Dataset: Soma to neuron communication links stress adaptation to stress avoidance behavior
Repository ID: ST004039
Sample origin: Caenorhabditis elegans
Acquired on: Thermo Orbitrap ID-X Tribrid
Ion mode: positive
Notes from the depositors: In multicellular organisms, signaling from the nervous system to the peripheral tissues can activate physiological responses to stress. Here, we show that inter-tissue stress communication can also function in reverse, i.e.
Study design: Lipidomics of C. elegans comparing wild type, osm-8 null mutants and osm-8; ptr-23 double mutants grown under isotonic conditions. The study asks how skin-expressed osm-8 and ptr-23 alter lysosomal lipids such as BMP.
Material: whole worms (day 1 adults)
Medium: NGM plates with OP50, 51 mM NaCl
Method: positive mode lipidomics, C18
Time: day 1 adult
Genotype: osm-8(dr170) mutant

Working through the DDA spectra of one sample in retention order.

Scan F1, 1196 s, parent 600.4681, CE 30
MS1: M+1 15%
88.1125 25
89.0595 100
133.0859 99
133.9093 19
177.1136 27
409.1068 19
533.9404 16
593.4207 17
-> Composition C30H66NO10+; not identified further. Class: Organooxygen compounds. Confidence 0.99.
Fragment ions: 89.0595 C4H9O2+ | 133.0859 C6H13O3+ | 177.1136 C11H15NO+•

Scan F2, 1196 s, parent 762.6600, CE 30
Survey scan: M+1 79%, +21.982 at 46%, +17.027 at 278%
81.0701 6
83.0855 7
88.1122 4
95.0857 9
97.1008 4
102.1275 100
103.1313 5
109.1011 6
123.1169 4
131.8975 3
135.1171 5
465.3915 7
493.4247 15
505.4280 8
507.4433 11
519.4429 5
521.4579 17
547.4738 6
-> Composition C47H88NO6+; not identified further. Class: Glycerolipids. Confidence 0.97.
Fragment ions: 81.0701 C6H9+ | 83.0855 C6H11+ | 95.0857 C7H11+ | 109.1011 C8H13+ | 135.1171 C10H15+ | 493.4247 C31H57O4+

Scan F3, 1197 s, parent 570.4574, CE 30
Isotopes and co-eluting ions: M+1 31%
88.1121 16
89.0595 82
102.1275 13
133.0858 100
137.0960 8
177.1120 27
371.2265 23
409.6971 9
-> Likely formula C29H60O9 ([M+NH4]+, ion C29H64NO9+). Class: Organooxygen compounds. Confidence 0.93.
Fragment ions: 89.0595 C4H9O2+ | 133.0858 C6H13O3+ | 137.0960 C9H13O+ | 177.1120 C8H17O4+ | 371.2265 C16H35O9+
Possible structures for C29H60O9 [M+NH4]+ (probability): CCCCCCCCCCCC(C)OCCOCCOCCOCCOCCOCCOCCOCCO: 0.26 | CCCCCCCCCCCCCOCCOCCOCCOCCOCCOCCOCCOCCO: 0.14 | CCCCCCCCCCC(CC)OCCOCCOCCOCCOCCOCCOCCOCCO (in silico): 0.04 | CCCCCCC(CCCCCC)OCCOCCOCCOCCOCCOCCOCCOCCO (in silico): 0.03 | other: 0.53

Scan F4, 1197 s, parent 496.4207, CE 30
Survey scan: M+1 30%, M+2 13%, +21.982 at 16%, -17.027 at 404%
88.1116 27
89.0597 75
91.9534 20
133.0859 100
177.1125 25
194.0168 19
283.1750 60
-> Composition C26H58NO7+; not identified further. Confidence 0.92.
Fragment ions: 283.1750 C12H27O7+

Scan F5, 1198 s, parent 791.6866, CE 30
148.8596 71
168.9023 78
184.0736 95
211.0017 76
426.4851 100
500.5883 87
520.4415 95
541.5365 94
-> No annotation.

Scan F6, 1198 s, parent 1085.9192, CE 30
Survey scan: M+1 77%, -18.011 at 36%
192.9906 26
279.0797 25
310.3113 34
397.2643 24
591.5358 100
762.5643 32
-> No annotation.

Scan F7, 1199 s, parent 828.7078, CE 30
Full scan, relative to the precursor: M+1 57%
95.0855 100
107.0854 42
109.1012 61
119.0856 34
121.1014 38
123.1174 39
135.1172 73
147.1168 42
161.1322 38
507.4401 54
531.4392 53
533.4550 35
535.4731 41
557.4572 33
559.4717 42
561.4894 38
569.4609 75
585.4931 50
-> Composition C52H94NO6+; not identified further. Class: Glycerolipids. Confidence 1.00.
Fragment ions: 95.0855 C7H11+ | 107.0854 C8H11+ | 109.1012 C8H13+ | 119.0856 C9H11+ | 121.1014 C9H13+ | 123.1174 C9H15+ | 135.1172 C10H15+ | 147.1168 C11H15+ | 161.1322 C12H17+ | 507.4401 C32H59O4+ | 531.4392 C34H59O4+ | 533.4550 C34H61O4+ | 535.4731 C37H61NO+• | 559.4717 C36H63O4+

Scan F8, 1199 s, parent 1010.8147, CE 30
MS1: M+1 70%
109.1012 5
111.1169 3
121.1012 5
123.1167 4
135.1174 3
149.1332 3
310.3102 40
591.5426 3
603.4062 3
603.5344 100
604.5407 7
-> Likely formula C59H112NO9P ([M+H]+, ion C59H113NO9P+). Class: Glycerophospholipids. Confidence 0.93.
Fragment ions: 109.1012 C8H13+ | 121.1012 C9H13+ | 310.3102 C20H40NO+ | 603.5344 C39H71O4+
Possible structures for C59H112NO9P [M+H]+ (probability): CCCCCCCCC=CCCCCCCCC(=O)OCC(COP(=O)(O)OCCNC(=O)CCCCCCCCCCCCCCCCC)OC(=O)CCCCCCCC=CCCCCCCCC: 0.44 | other: 0.56

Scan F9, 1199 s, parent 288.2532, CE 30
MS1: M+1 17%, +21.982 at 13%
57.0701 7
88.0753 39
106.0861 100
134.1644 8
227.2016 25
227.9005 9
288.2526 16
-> [M+H]+ of C16H33NO3: Lauryl diethanolamide, CCCCCCCCCCCC(=O)N(CCO)CCO, or an isomer much like it. Class: Fatty Acyls. Confidence 0.98.
Fragment ions: 57.0701 C4H9+ | 88.0753 C4H10NO+ | 106.0861 C4H12NO2+ | 288.2526 C16H34NO3+ precursor
Possible structures for C16H33NO3 [M+H]+ (probability): Lauryl diethanolamide, CCCCCCCCCCCC(=O)N(CCO)CCO: 0.16 | other: 0.84

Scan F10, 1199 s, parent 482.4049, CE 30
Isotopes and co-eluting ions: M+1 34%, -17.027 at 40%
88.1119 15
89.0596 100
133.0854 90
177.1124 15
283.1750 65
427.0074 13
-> Likely formula C25H52O7 ([M+NH4]+, ion C25H56NO7+). Class: Organooxygen compounds. Confidence 0.93.
Fragment ions: 283.1750 C12H27O7+
Possible structures for C25H52O7 [M+NH4]+ (probability): CCCCCCCCCCCCCOCCOCCOCCOCCOCCOCCO: 0.28 | CCCCCCCCCCCC(C)OCCOCCOCCOCCOCCOCCO (in silico): 0.06 | other: 0.66

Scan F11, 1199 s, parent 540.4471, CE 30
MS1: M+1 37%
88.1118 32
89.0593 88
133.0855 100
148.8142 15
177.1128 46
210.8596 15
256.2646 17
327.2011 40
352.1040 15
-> Composition C28H62NO8+; not identified further. Class: Organooxygen compounds. Confidence 0.98.
Fragment ions: 327.2011 C14H31O8+

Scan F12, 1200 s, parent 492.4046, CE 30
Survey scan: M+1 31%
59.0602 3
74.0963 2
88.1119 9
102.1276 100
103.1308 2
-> Ion formula probably C30H54NO4+. Confidence 0.65.
Fragment ions: 88.1119 C5H14N+ | 102.1276 C6H16N+
